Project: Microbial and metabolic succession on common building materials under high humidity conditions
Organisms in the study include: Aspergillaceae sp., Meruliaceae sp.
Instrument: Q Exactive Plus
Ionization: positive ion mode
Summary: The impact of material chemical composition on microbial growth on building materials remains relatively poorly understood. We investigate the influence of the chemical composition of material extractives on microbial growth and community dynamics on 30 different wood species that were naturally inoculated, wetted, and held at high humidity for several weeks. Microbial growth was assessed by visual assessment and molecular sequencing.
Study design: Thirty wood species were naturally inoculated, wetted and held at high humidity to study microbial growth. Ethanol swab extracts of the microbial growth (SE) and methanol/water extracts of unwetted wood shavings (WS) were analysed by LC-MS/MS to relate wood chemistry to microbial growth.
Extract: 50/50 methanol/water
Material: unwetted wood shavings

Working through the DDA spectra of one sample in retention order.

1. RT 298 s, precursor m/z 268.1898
(195.1013,1.000) C11H15O3+ loss of C4H11N
(177.0909,0.639)
(98.9841,0.475)
(121.0281,0.404) C7H5O2+
(151.0388,0.095)
(148.0604,0.086)
(161.0958,0.080)
(163.0744,0.072)
(204.8205,0.065)
(206.7780,0.059)
ID: Composition C15H26NO3+; not identified further. Confidence 0.99.

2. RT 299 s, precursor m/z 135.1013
(73.0647,1.000) C4H9O+ loss of C2H6O2
(89.0596,0.197) C4H9O2+ loss of C2H6O
(74.0681,0.042)
(118.0317,0.024)
ID: Composition C6H15O3+; not identified further. Class: Organooxygen compounds. Confidence 1.00.

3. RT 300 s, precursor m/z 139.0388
(111.0439,1.000) C6H7O2+ loss of CO
(139.0388,0.456) C7H7O3+ precursor
(56.9650,0.393)
(98.9612,0.388)
(93.0334,0.382) C6H5O+ loss of CH2O2
(65.0387,0.329) C5H5+ loss of C2H2O3
(84.9596,0.277)
(83.0490,0.275) C5H7O+ loss of C2O2
(93.0699,0.232)
(121.0283,0.178) C7H5O2+ loss of H2O
ID: Composition C7H7O3+; not identified further. Confidence 1.00.

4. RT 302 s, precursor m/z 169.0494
(141.0544,1.000) C7H9O3+ loss of CO
(169.0493,0.661) C8H9O4+ precursor
(109.0283,0.375) C6H5O2+ loss of C2H4O2
(128.9506,0.238)
(107.0853,0.224)
(93.0698,0.177)
(126.0309,0.148) C6H6O3+•
(133.1009,0.142)
(123.1167,0.101)
(96.9608,0.096)
ID: Ion C8H9O4+, likely [M+H]+ of C8H8O4; structure open. Confidence 0.99.
Ranked candidates for C8H8O4 [M+H]+: 2,6-Dimethoxyquinone, COC1=CC(=O)C=C(OC)C1=O 0.16; 2,5-Dimethoxy-1,4-benzoquinone, COC1=CC(=O)C(OC)=CC1=O 0.10; 4,5-dimethoxycyclohexa-3,5-diene-1,2-dione, COC1=CC(=O)C(=O)C=C1OC 0.04; 3,5-dimethoxycyclohexa-3,5-diene-1,2-dione, COC1=CC(=O)C(=O)C(OC)=C1 0.04; not listed 0.66

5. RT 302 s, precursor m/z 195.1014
(163.0751,1.000) C10H11O2+ loss of CH4O
(81.0334,0.505) C5H5O+
(177.0907,0.410) C11H13O2+ loss of H2O
(113.9401,0.316)
(109.9585,0.248)
(89.0595,0.238)
(126.9717,0.207)
(177.1634,0.187)
(113.9633,0.182)
(154.9667,0.178)
ID: Ion C11H15O3+, likely [M+H]+ of C11H14O3; structure open. Confidence 0.90.

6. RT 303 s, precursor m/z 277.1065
(157.0492,1.000) C7H9O4+
(115.0388,0.242) C5H7O3+
(129.0179,0.203) C5H5O4+
(139.0750,0.126) C8H11O2+
(215.1062,0.112) C14H15O2+ loss of CH2O3
(97.0644,0.085) C6H9O+
(187.1117,0.081) C13H15O+ loss of C2H2O4
(173.0957,0.061) C12H13O+
(133.0491,0.060) C5H9O4+
(111.0074,0.058) C5H3O3+
ID: Composition C15H17O5+; not identified further. Confidence 0.95.

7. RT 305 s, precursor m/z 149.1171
(73.0647,1.000) C4H9O+ loss of C3H8O2
(59.0493,0.584) C3H7O+ loss of C4H10O2
(132.0034,0.239)
(121.0283,0.219)
(130.9662,0.123)
(104.0086,0.096)
(122.0193,0.086)
(89.9396,0.077)
(84.9597,0.066)
(74.0682,0.053)
ID: Ion C7H17O3+, likely [M+H]+ of C7H16O3; structure open. Class: Organooxygen compounds. Confidence 0.98.

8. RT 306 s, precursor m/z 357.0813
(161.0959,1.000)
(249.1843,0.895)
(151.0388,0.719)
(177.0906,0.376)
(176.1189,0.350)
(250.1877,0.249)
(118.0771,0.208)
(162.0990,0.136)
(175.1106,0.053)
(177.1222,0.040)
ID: Not annotated.

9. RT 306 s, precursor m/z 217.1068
(155.0700,1.000) C8H11O3+ loss of C2H6O2
(173.0807,0.826) C8H13O4+ loss of C2H4O
(217.1064,0.614) C10H17O5+ precursor
(111.0439,0.503) C6H7O2+
(83.0490,0.228) C5H7O+
(69.0699,0.163) C5H9+
(101.0595,0.127) C5H9O2+
(199.0957,0.121) C10H15O4+ loss of H2O
(158.9735,0.080)
(111.1169,0.080) C8H15+
ID: Composition C10H17O5+; not identified further. Confidence 0.99.

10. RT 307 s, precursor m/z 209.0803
(59.0493,1.000) C3H7O+
(84.9593,0.598)
(191.1069,0.351)
(177.0542,0.285) C10H9O3+ loss of CH4O
(191.0699,0.268) C11H11O3+ loss of H2O
(149.0594,0.264) C9H9O2+ loss of C2H4O2
(121.0648,0.229) C8H9O+ loss of C3H4O3
(57.0699,0.118) C4H9+
(93.0695,0.103) C7H9+
(209.0802,0.096) C11H13O4+ precursor
ID: Composition C11H13O4+; not identified further. Confidence 0.99.

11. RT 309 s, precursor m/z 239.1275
(105.0333,1.000) C7H5O+
(163.0750,0.662) C10H11O2+ loss of C3H8O2
(59.0494,0.280) C3H7O+
(91.0540,0.083) C7H7+
(162.9692,0.055)
(149.0595,0.036)
(118.0219,0.035)
(85.9622,0.033)
(71.8946,0.033)
ID: Ion C13H19O4+, likely [M+H]+ of C13H18O4; structure open. Confidence 0.98.
Ranked candidates for C13H18O4 [M+H]+: 2-[2-(2-methoxyethoxy)ethoxy]-1-phenylethanone, COCCOCCOCC(=O)c1ccccc1 0.14; 1-(2-hydroxypropoxy)propan-2-yl benzoate, CC(O)COCC(C)OC(=O)c1ccccc1 0.09; not listed 0.77

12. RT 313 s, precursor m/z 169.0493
(141.0543,1.000) C7H9O3+ loss of CO
(169.0492,0.634) C8H9O4+ precursor
(109.0282,0.327) C6H5O2+ loss of C2H4O2
(128.9505,0.295)
(107.0853,0.242)
(93.0697,0.240)
(126.0311,0.139) C6H6O3+•
(133.1008,0.134)
(123.1165,0.126)
(109.1010,0.099)
ID: Ion C8H9O4+, likely [M+H]+ of C8H8O4; structure open. Confidence 0.99.
Ranked candidates for C8H8O4 [M+H]+: 2,6-Dimethoxyquinone, COC1=CC(=O)C=C(OC)C1=O 0.16; 2,5-Dimethoxy-1,4-benzoquinone, COC1=CC(=O)C(OC)=CC1=O 0.10; 4,5-dimethoxycyclohexa-3,5-diene-1,2-dione, COC1=CC(=O)C(=O)C=C1OC 0.04; 3,5-dimethoxycyclohexa-3,5-diene-1,2-dione, COC1=CC(=O)C(=O)C(OC)=C1 0.04; not listed 0.66

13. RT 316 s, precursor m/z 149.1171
(73.0647,1.000) C4H9O+ loss of C3H8O2
(59.0493,0.589) C3H7O+ loss of C4H10O2
(132.0034,0.218)
(121.0283,0.203)
(130.9664,0.087)
(89.9397,0.078)
(104.0085,0.069)
(105.0329,0.068)
(122.0188,0.056)
(74.0679,0.042)
ID: Ion C7H17O3+, likely [M+H]+ of C7H16O3; structure open. Class: Organooxygen compounds. Confidence 0.98.

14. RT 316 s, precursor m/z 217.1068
(155.0701,1.000) C8H11O3+ loss of C2H6O2
(173.0807,0.893) C8H13O4+ loss of C2H4O
(217.1064,0.602) C10H17O5+ precursor
(111.0439,0.470) C6H7O2+
(83.0490,0.229) C5H7O+
(69.0699,0.200) C5H9+
(101.0596,0.122) C5H9O2+
(111.1167,0.103) C8H15+
(199.0958,0.093) C10H15O4+ loss of H2O
(158.9738,0.075)
ID: Composition C10H17O5+; not identified further. Confidence 0.99.

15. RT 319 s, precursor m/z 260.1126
(169.0494,1.000) C8H9O4+ loss of C3H9NO2
(125.0596,0.516) C7H9O2+
(151.0383,0.196) C8H7O3+
(93.0335,0.127) C6H5O+
(111.0439,0.100) C6H7O2+
(57.0336,0.074) C3H5O+
(163.0751,0.071) C10H11O2+ loss of CH7NO4
(191.0582,0.063)
(173.0486,0.040)
(170.0526,0.037)
ID: Ion C11H18NO6+, likely [M+NH4]+ of C11H14O6; structure open. Class: Benzene and substituted derivatives. Confidence 1.00.

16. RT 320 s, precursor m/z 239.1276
(105.0334,1.000) C7H5O+
(163.0750,0.769) C10H11O2+ loss of C3H8O2
(59.0491,0.253) C3H7O+
(91.0539,0.077) C7H7+
(149.0226,0.061)
(103.0752,0.055) C5H11O2+
(164.0791,0.042)
(198.8202,0.040)
(56.0661,0.030)
ID: Ion C13H19O4+, likely [M+H]+ of C13H18O4; structure open. Confidence 0.99.
Ranked candidates for C13H18O4 [M+H]+: 2-[2-(2-methoxyethoxy)ethoxy]-1-phenylethanone, COCCOCCOCC(=O)c1ccccc1 0.14; 1-(2-hydroxypropoxy)propan-2-yl benzoate, CC(O)COCC(C)OC(=O)c1ccccc1 0.09; not listed 0.77

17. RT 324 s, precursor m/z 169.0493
(141.0544,1.000) C7H9O3+ loss of CO
(169.0492,0.785) C8H9O4+ precursor
(125.0595,0.647) C7H9O2+ loss of CO2
(128.9504,0.498)
(93.0697,0.497)
(107.0853,0.492)
(111.0439,0.447) C6H7O2+ loss of C2H2O2
(93.0334,0.427) C6H5O+ loss of C2H4O3
(109.0282,0.375) C6H5O2+ loss of C2H4O2
(123.1166,0.307)
ID: Ion C8H9O4+, likely [M+H]+ of C8H8O4; structure open. Confidence 0.98.
Ranked candidates for C8H8O4 [M+H]+: 2,6-Dimethoxyquinone, COC1=CC(=O)C=C(OC)C1=O 0.16; 2,5-Dimethoxy-1,4-benzoquinone, COC1=CC(=O)C(OC)=CC1=O 0.10; 4,5-dimethoxycyclohexa-3,5-diene-1,2-dione, COC1=CC(=O)C(=O)C=C1OC 0.04; 3,5-dimethoxycyclohexa-3,5-diene-1,2-dione, COC1=CC(=O)C(=O)C(OC)=C1 0.04; not listed 0.66

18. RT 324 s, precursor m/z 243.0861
(169.0493,1.000) C8H9O4+ loss of C3H6O2
(125.0596,0.988) C7H9O2+
(151.0388,0.403) C8H7O3+ loss of C3H8O3
(93.0334,0.312) C6H5O+
(111.0440,0.258) C6H7O2+
(154.0258,0.199) C7H6O4+•
(65.0387,0.178) C5H5+
(57.0337,0.153) C3H5O+
(163.0753,0.095) C10H11O2+ loss of CH4O4
(110.0360,0.070)
ID: Ion C11H15O6+, likely [M+H]+ of C11H14O6; structure open. Class: Benzene and substituted derivatives. Confidence 1.00.
Ranked candidates for C11H14O6 [M+H]+: 4-(1,3-dihydroxypropan-2-yloxy)-3-methoxybenzoic acid, COc1cc(C(=O)O)ccc1OC(CO)CO 0.06; 4-(2,3-dihydroxypropoxy)-3-methoxybenzoic acid, COc1cc(C(=O)O)ccc1OCC(O)CO 0.04; not listed 0.90

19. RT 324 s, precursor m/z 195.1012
(163.0751,1.000) C10H11O2+ loss of CH4O
(81.0334,0.567) C5H5O+
(113.9401,0.334)
(177.0907,0.294) C11H13O2+ loss of H2O
(89.0596,0.269)
(177.1636,0.229)
(109.9585,0.208)
(126.9718,0.195)
(154.9669,0.185)
(131.9503,0.153)
ID: Ion C11H15O3+, likely [M+H]+ of C11H14O3; structure open. Confidence 0.91.

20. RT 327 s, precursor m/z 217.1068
(155.0700,1.000) C8H11O3+ loss of C2H6O2
(173.0806,0.831) C8H13O4+ loss of C2H4O
(217.1062,0.582) C10H17O5+ precursor
(111.0439,0.497) C6H7O2+
(83.0490,0.232) C5H7O+
(69.0698,0.200) C5H9+
(101.0597,0.103) C5H9O2+
(111.1169,0.086) C8H15+
(199.0952,0.083) C10H15O4+ loss of H2O
(158.9736,0.078)
ID: Composition C10H17O5+; not identified further. Confidence 0.99.
